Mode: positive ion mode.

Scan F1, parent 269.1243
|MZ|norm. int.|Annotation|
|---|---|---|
|110.0674|35||
|114.0523|6||
|156.0749|93|C6H10N3O2+ from *NC(Cc1cnc[nH]1)C(=O)O|
|157.0747|6||
|181.1066|4|C8H13N4O+ (C3H4O3 lost)|
|210.0877|10||
|223.1212|11||
|251.1116|14|C11H15N4O3+ (H2O lost)|
|269.1232|100|precursor|
Annotation?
[M+H]+, C11H16N4O4, CC(=O)NCCC(=O)NC(Cc1cnc[nH]1)C(=O)O, N-Acetyl-L-carnosine [level 2]. Retention 0.3 min.

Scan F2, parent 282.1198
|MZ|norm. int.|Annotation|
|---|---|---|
|130.0482|6||
|137.0456|4|C5H5N4O+|
|150.0745|100|C5H12NO4+|
|151.0775|12||
|153.0393|9|C5H5N4O2+|
|169.0346|5|C5H5N4O3+|
|282.1176|39|precursor|
Which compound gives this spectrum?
Composition C11H16N5O4+; not identified further. Likely class: Purine nucleosides. Retention 0.3 min.

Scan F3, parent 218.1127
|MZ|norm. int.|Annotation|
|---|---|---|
|113.0677|7||
|114.0506|20||
|115.0825|8||
|155.0794|5||
|157.0948|7||
|159.0740|69||
|160.0773|5||
|183.0748|15|C8H11N2O3+ (H2O + NH3 lost)|
|201.0854|100|C8H13N2O4+ (NH3 lost)|
|202.0890|7||
|202.1189|5||
Which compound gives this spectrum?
[M+H]+, C8H15N3O4, CC(=O)NC(CCCNC(N)=O)C(=O)O, Acetylcitrulline [level 2]. (Carboxylic acids and derivatives). Retention 0.3 min.

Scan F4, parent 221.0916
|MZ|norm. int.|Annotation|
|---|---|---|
|88.0352|9||
|112.0349|5||
|130.0465|30||
|132.0413|10||
|145.0471|19||
|157.0734|23||
|158.0590|32|C10H8NO+ (CH5NO2 lost)|
|175.0848|100|C10H11N2O+ (CH2O2 lost)|
|176.0884|12||
|178.0528|4||
|203.0800|59|C11H11N2O2+ (H2O lost)|
|204.0687|6||
|205.0516|19||
|221.0909|46|precursor|
What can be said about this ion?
Ion C11H13N2O3+, likely [M+H]+ of C11H12N2O3; structure open. Retention 0.5 min.
Chance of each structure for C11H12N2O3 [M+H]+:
- 14% Oxindolylalanine, NC(CC1C(=O)Nc2ccccc21)C(=O)O
- 86% other

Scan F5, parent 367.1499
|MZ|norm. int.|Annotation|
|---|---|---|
|144.0793|10|C10H10N+|
|156.0790|13||
|160.0759|8||
|167.0710|6||
|182.0614|7||
|184.0735|14||
|188.0702|18||
|201.1025|6||
|202.0846|18||
|205.0934|11||
|228.0664|8||
|229.0975|22|C13H13N2O2+|
|230.0806|58|C13H12NO3+|
|231.0858|7||
|247.1077|78|C13H15N2O3+|
|248.1139|5||
|254.0788|8||
|258.1111|19||
|271.1073|7||
|276.1171|13||
|294.1401|8||
|313.1152|5||
|314.0999|13||
|331.1284|12|C17H19N2O5+ (2 H2O lost)|
|332.1134|27|C17H18NO6+ (H2O + NH3 lost)|
|349.1400|18|C17H21N2O6+ (H2O lost)|
|350.1233|27|C17H20NO7+ (NH3 lost)|
|367.1516|100|precursor|
Best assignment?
Tentative: Tryptophan 2-C-mannoside (C17H22N2O7, [M+H]+), OC1C(CO)OC(c2[nH]c3ccccc3c2CC(N)C(=O)O)C(O)C1O, or a close isomer. Retention 0.6 min.

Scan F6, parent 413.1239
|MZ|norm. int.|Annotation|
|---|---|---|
|97.0246|19||
|122.0258|4|C3H8NO2S+|
|130.0463|7||
|136.0593|100|C4H10NO4+|
|162.0221|9|C5H8NO3S+|
|218.0493|4||
|260.0543|8||
|278.0702|5||
|413.1243|42|precursor|
What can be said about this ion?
Ion C15H21N6O6S+, likely [M+H]+ of C15H20N6O6S; structure open. Likely class: 5'-deoxyribonucleosides. Retention 0.8 min.
Chance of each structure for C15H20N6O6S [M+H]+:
- 22% CC(=O)NC(CSCC1OC(n2cnc3c(N)ncnc32)C(O)C1O)C(=O)O (in silico)
- 78% other

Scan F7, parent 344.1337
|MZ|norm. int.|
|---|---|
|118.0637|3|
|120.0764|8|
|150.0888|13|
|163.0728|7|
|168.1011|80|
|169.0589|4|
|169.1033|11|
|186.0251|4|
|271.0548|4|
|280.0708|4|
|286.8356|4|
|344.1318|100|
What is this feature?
No annotation. Retention 0.9 min.

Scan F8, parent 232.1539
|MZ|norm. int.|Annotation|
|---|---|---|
|85.0236|15||
|86.0288|1||
|144.0995|1||
|173.0790|15|C8H13O4+ (C3H9N lost)|
|174.0834|2||
|232.1538|100|precursor|
What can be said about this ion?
C11H21NO4, seen as [M+H]+: CAR 4:0. Class: acylcarnitine. Retention 1.0 min.

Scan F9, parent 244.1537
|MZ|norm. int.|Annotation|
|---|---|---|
|83.0439|2||
|85.0231|22||
|101.0560|4||
|144.1001|2|C7H14NO2+|
|185.0800|41|C9H13O4+ (C3H9N lost)|
|186.0806|4||
|244.1543|100|precursor|
Annotation?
Composition C12H22NO4+; not identified further. Likely class: Fatty Acyls. Retention 2.0 min.

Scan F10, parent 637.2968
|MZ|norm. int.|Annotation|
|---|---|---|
|201.1242|1||
|258.1847|29|C17H24NO+|
|259.1877|5||
|434.2189|6|C16H36NO12+|
|435.2220|2||
|637.2965|100|precursor|
Identity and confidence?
Ion C31H45N2O12+, likely [M+H]+ of C31H44N2O12; structure open. Likely class: Morphinans. Retention 2.2 min.

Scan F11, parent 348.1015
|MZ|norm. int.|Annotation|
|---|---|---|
|121.0878|7||
|127.0329|6|C5H7N2S+|
|130.0479|6||
|135.0507|49||
|136.0741|15|C8H10NO+|
|137.0972|7||
|138.0923|6||
|150.0572|5|C5H12NO2S+|
|152.0663|5|C3H10N3O4+|
|153.0487|5||
|155.0696|5|C8H11O3+|
|166.0822|5|C4H12N3O4+|
|167.0944|37|C9H13NO2+•|
|171.1002|11||
|180.0441|5||
|182.0794|21|C9H12NO3+|
|184.0965|22|C9H14NO3+|
|196.0401|10||
|212.0344|42||
|214.0533|100|C9H12NO3S+|
|215.0529|5|C13H11OS+|
|215.1168|6|C13H15N2O+|
|216.0374|8||
|312.1010|6||
|313.1042|22|C16H15N3O4+•|
|313.1420|6||
|314.1118|6|C16H16N3O4+ (H2S lost)|
|346.0871|84||
What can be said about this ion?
Ion C16H18N3O4S+, likely [M+H]+ of C16H17N3O4S; structure open. Likely class: Benzimidazoles. Retention 2.2 min.
Chance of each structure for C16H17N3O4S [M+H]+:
- 12% COc1c(CO)cnc(CS(=O)c2nc3ccc(O)cc3[nH]2)c1C (in silico)
- 88% other

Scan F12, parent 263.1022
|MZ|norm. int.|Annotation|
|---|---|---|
|84.0399|5||
|116.0682|25||
|117.0790|5||
|120.0762|42||
|129.0626|20||
|130.0483|46|C5H8NO3+|
|131.0700|5||
|147.0789|10|C10H11O+|
|153.0715|6||
|157.0725|58||
|158.0365|8||
|158.0632|17||
|159.0832|5||
|163.0364|6||
|175.0847|100|C10H11N2O+ (C3H4O3 lost)|
|181.0157|6||
|181.0859|6|C10H13O3+ (C3H2N2O lost)|
|184.1071|7||
|203.0781|26||
|204.0763|8||
|207.0699|9||
|217.0930|7||
|221.0907|31|C11H13N2O3+ (C2H2O lost)|
|222.0934|7||
|228.0784|5||
|245.0909|18|C13H13N2O3+ (H2O lost)|
|247.1035|10||
|263.1017|37|precursor|
Which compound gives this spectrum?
Ion C13H15N2O4+, likely [M+H]+ of C13H14N2O4; structure open. Retention 2.3 min.

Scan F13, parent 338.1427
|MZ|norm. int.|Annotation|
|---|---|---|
|162.0528|3||
|199.1114|3|C14H15O+|
|258.1843|65|C17H24NO+ (SO3 lost)|
|259.1866|8||
|338.1430|100|precursor|
What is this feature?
Ion C17H24NO4S+, likely [M+H]+ of C17H23NO4S; structure open. Likely class: Morphinans. Retention 2.4 min.
Chance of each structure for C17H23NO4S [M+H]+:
- 15% CN1CCC23CCCCC2C1Cc1ccc(OS(=O)(=O)O)cc13 (in silico)
- 85% other

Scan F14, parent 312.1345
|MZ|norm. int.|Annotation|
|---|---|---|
|111.0435|1|C6H7O2+|
|149.0576|1||
|152.0833|1||
|208.0827|1||
|224.0846|1||
|236.0815|1|C14H10N3O+ (C3H8O2 lost)|
|250.0997|1||
|252.0793|1||
|252.1110|1|C15H14N3O+ (C2H4O2 lost)|
|253.0969|1|C15H13N2O2+ (C2H5NO lost)|
|254.0921|1|C14H12N3O2+ (C3H6O lost)|
|259.1219|1||
|267.0896|1||
|268.1060|1|C15H14N3O2+ (C2H4O lost)|
|269.1138|2|C15H15N3O2+•|
|276.1328|1||
|279.1016|2||
|280.1052|1||
|281.0800|1||
|282.0865|3|C15H12N3O3+ (C2H6 lost)|
|283.0934|3|C15H13N3O3+•|
|293.1331|1||
|294.0864|1||
|296.1025|9|C16H14N3O3+ (CH4 lost)|
|297.1105|13|C16H15N3O3+•|
|298.1156|1||
|312.1342|100|precursor|
Best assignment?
Ion C17H18N3O3+, likely [M+H]+ of C17H17N3O3; structure open. Retention 2.4 min.
Chance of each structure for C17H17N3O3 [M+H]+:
- 7% 6,7-dimethoxy-N-(3-methoxyphenyl)quinazolin-4-amine, COc1cccc(Nc2ncnc3cc(OC)c(OC)cc23)c1
- 5% COc1cc2ccn3c(C(C)C)nc4c(O)nc(c1OC)c2c43
- 88% other

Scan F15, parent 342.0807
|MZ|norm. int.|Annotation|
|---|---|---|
|262.0867|9||
|270.0461|4|C16H10ClFN+ (C2H4N2O lost)|
|297.0574|100|C17H11ClFN2+ (CH3NO lost)|
|298.0637|21||
|299.0573|19||
|314.0847|5|C17H14ClFN3+ (CO lost)|
|324.0691|22|C18H12ClFN3+ (H2O lost)|
|325.0700|5||
|326.0634|4||
|342.0811|66|precursor|
What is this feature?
Ion C18H14ClFN3O+, likely [M+H]+ of C18H13ClFN3O; structure open. Retention 2.8 min.
Chance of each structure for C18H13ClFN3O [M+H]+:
- 25% alpha-Hydroxymidazolam, OCc1ncc2n1-c1ccc(Cl)cc1C(c1ccccc1F)=NC2
- 21% 4-hydroxymidazolam, Cc1ncc2n1-c1ccc(Cl)cc1C(c1ccccc1F)=NC2O
- 54% other

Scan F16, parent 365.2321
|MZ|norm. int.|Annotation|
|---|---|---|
|149.1309|9|C11H17+|
|171.1127|9||
|175.1118|7|C12H15O+|
|181.0936|5||
|185.0933|6||
|225.1649|10||
|243.1709|8||
|251.1809|6||
|253.1929|5|C19H25+|
|265.1929|7|C20H25+|
|269.1884|19|C19H25O+ (C2H8O4 lost)|
|270.1931|7||
|281.1949|10||
|283.2072|7||
|286.1877|7||
|293.1877|5|C21H25O+ (H8O4 lost)|
|299.2009|10|C20H27O2+ (CH6O3 lost)|
|300.2047|9||
|311.2010|16|C21H27O2+ (3 H2O lost)|
|312.2026|5||
|317.2090|17|C20H29O3+ (CH4O2 lost)|
|329.2117|100|C21H29O3+ (2 H2O lost)|
|330.2136|27||
|347.2224|93|C21H31O4+ (H2O lost)|
|348.2232|26||
|363.0896|6||
|363.2144|12||
|365.2288|35|precursor|
Which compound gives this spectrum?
Composition C21H33O5+; not identified further. Likely class: Steroids and steroid derivatives. Retention 3.0 min.

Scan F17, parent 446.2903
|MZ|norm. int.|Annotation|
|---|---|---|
|76.0357|7||
|157.0959|11||
|158.0764|11||
|183.1163|12|C14H15+|
|197.1324|7|C15H17+|
|209.1329|15|C16H17+|
|211.1475|10|C16H19+|
|222.1489|8|C13H20NO2+|
|223.1401|7||
|227.1407|9|C16H19O+|
|235.1413|7||
|253.1907|8||
|266.1845|6||
|293.2245|8|C22H29+|
|317.2244|34|C24H29+|
|335.2360|71|C24H31O+|
|336.2397|26||
|353.2437|19|C24H33O2+ (C2H7NO3 lost)|
|354.2504|6||
|410.2665|66|C26H36NO3+ (2 H2O lost)|
|410.3275|6||
|411.2787|22||
|428.2787|100|C26H38NO4+ (H2O lost)|
|429.2267|15||
|429.2812|24||
|429.3311|8||
|430.2842|10||
|444.3096|24||
Annotation?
Composition C26H40NO5+; not identified further. Likely class: Steroids and steroid derivatives. Retention 3.1 min.

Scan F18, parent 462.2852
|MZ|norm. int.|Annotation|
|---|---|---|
|209.1316|64|C16H17+|
|210.1360|11||
|227.1399|8||
|269.1867|6|C19H25O+|
|270.1958|4||
|271.2040|4|C19H27O+|
|287.1995|21|C19H27O2+|
|288.2055|7||
|289.2146|11|C19H29O2+|
|293.1931|4|C14H29O6+|
|315.2085|5|C24H27+|
|316.2134|5||
|333.2213|60|C24H29O+|
|334.2236|13||
|351.2328|50|C24H31O2+|
|352.2364|12||
|408.2551|21||
|409.2590|6||
|426.2639|100|C26H36NO4+ (2 H2O lost)|
|427.2664|31||
|428.2712|8||
|444.2730|32|C26H38NO5+ (H2O lost)|
|445.2728|9||
|462.2874|14|precursor|
Annotation?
Composition C26H40NO6+; not identified further. Likely class: Steroids and steroid derivatives. Retention 3.2 min.

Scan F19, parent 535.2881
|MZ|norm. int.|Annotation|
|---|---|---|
|199.0202|8|C6H8NaO6+|
|257.2258|10|C19H29+|
|283.1330|4|C18H19O3+|
|357.2780|13|C24H37O2+|
|359.2552|100|C21H36NaO3+|
|360.2606|18||
|361.2624|11||
|377.2703|5||
|405.2656|8||
|535.2877|62|precursor|
Which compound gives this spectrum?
Ion C27H44NaO9+, likely [M+Na]+ of C27H44O9; structure open. Likely class: Steroids and steroid derivatives. Retention 3.4 min.
Chance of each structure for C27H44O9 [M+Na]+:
- 9% Pregnanetriol 3a-O-b-glucuronide, CC(O)C1(O)CCC2C3CCC4CC(OC5OC(C(=O)O)C(O)C(O)C5O)CCC4(C)C3CCC21C
- 4% CC(O)C1CCC2C3CC(O)C4CC(OC5OC(C(=O)O)C(O)C(O)C5O)CCC4(C)C3CCC12C
- 87% other

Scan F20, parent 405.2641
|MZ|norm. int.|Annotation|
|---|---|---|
|97.0605|2||
|209.1306|4|C16H17+|
|223.1467|2||
|227.1429|4|C16H19O+|
|241.1564|2|C17H21O+|
|245.1522|2|C16H21O2+|
|253.1573|2||
|268.1818|5|C19H24O+•|
|311.2033|3||
|333.2211|7|C24H29O+ (H8O4 lost)|
|351.2330|12|C24H31O2+ (3 H2O lost)|
|352.2345|3||
|369.2436|37|C24H33O3+ (2 H2O lost)|
|370.2443|7||
|387.2556|3||
|388.2539|2||
|405.2644|100|precursor|
Identity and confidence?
Ion C24H37O5+, likely [M+H]+ of C24H36O5; structure open. Likely class: Steroids and steroid derivatives. Retention 3.4 min.
Chance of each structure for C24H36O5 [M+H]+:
- 36% 7alpha,12alpha-dihydroxy-3-oxochol-4-en-24-oate, CC(CCC(=O)O)C1CCC2C3C(O)CC4=CC(=O)CCC4(C)C3CC(O)C12C
- 14% CC(CCC(=O)O)C1CCC2C3C(O)CC4=CC(=O)CCC4(C)C3(O)CCC12C
- 11% 3alpha,12alpha-Dihydroxy-6-oxo-5beta-chol-7-en-24-oic Acid, CC(CCC(=O)O)C1CCC2C3=CC(=O)C4CC(O)CCC4(C)C3CC(O)C21C
- 39% other

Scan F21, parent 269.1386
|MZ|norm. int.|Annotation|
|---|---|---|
|85.0236|4||
|154.0551|5||
|165.1299|5||
|209.1153|100|C12H17O3+ (C2H4O2 lost)|
|210.1148|8||
|251.1268|16|C14H19O4+ (H2O lost)|
What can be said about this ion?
Composition C14H21O5+; not identified further. This ion alone may not settle the call. Retention 3.4 min.

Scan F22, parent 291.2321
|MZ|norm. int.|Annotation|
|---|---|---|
|81.0653|5||
|95.0812|5||
|119.0739|5||
|133.0983|10||
|135.1093|5||
|137.1311|6|C10H17+|
|145.0995|9|C11H13+|
|149.1277|5||
|161.1355|17||
|167.1055|5|C10H15O2+|
|172.1278|5||
|173.1296|12||
|190.9880|7||
|191.1433|7|C13H19O+|
|199.1455|8||
|203.1786|5|C15H23+ (C4H8O2 lost)|
|213.1414|6||
|213.1671|5||
|215.1836|34||
|216.1843|12||
|232.9951|11||
|254.1997|5||
|255.2109|100|C19H27+ (2 H2O lost)|
|256.2107|17||
|262.1172|5||
|273.2213|43|C19H29O+ (H2O lost)|
|274.2233|18||
|291.2336|5|precursor|
Identity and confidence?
Composition C19H31O2+; not identified further. Likely class: Steroids and steroid derivatives. Retention 3.4 min.
Chance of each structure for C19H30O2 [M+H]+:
- 14% 3-Hydroxyandrostan-16-one, CC12CCC3C(CCC4CC(O)CCC43C)C1CC(=O)C2
- 11% CC12CCC(=O)C1CCC1C2CCC2(C)C(O)CCC12C
- 6% Androsterone, CC12CCC3C(CCC4CC(O)CCC43C)C1CCC2=O
- 69% other

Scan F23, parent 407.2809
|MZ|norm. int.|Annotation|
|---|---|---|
|135.0502|7||
|153.0506|6||
|159.1138|7||
|163.0988|7||
|187.1079|6||
|197.1318|13|C15H17+|
|213.1638|18|C16H21+|
|227.1402|9||
|231.1686|9||
|243.1407|11||
|271.1665|11||
|286.1931|7||
|307.2429|20|C23H31+|
|308.2437|7||
|325.2597|17||
|326.2613|11|C23H34O+•|
|335.2179|12|C20H31O4+ (C4H8O lost)|
|335.2440|22||
|340.2327|9||
|353.2480|100|C24H33O2+ (3 H2O lost)|
|354.2490|30||
|371.2616|19||
|372.2642|16|C24H36O3+•|
|389.2699|37|C24H37O4+ (H2O lost)|
|391.2841|7||
|405.2304|8||
|405.3368|7||
|407.2811|9|precursor|
Which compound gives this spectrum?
Composition C24H39O5+; not identified further. Likely class: Steroids and steroid derivatives. Retention 3.5 min.

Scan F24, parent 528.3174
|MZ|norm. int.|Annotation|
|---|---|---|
|281.2249|11|C21H29+|
|299.2377|100|C21H31O+|
|300.2412|14||
|317.2472|34|C21H33O2+|
|318.2529|7||
|335.2585|19|C21H35O3+|
|357.2414|5||
|475.2628|4||
What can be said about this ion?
Ion C27H46NO9+, likely [M+NH4]+ of C27H42O9; structure open. Retention 3.5 min.
Chance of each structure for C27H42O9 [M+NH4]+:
- 41% 17alpha-hydroxypregnanolone glucuronide, CC(=O)C1(O)CCC2C3CCC4CC(OC5OC(C(=O)O)C(O)C(O)C5O)CCC4(C)C3CCC21C
- 3% CC12CCC(OC3OC(C(=O)O)C(O)C(O)C3O)CC1CCC1C2CCC2(C)C(C(=O)CO)CCC12
- 3% CC12CCC(O)CC1CCC1C2CCC2(C)C(C(=O)COC3OC(C(=O)O)C(O)C(O)C3O)CCC12
- 53% other

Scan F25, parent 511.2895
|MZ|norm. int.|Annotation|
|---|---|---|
|141.0181|5|C6H5O4+|
|161.1292|5||
|271.2411|5|C20H31+|
|281.2221|13||
|299.2375|100|C21H31O+|
|300.2333|9||
|317.2468|31|C21H33O2+|
|335.2546|12|C21H35O3+|
Best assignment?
Ion C27H43O9+, likely [M+H]+ of C27H42O9; structure open. Likely class: Steroids and steroid derivatives. Retention 3.5 min.
Chance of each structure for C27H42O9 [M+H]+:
- 21% 17alpha-hydroxypregnanolone glucuronide, CC(=O)C1(O)CCC2C3CCC4CC(OC5OC(C(=O)O)C(O)C(O)C5O)CCC4(C)C3CCC21C
- 79% other

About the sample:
Sample origin: Homo sapiens
Mass spectrometer: maXis
Sample: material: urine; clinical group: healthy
Dataset: DrugMetabolism
Keywords: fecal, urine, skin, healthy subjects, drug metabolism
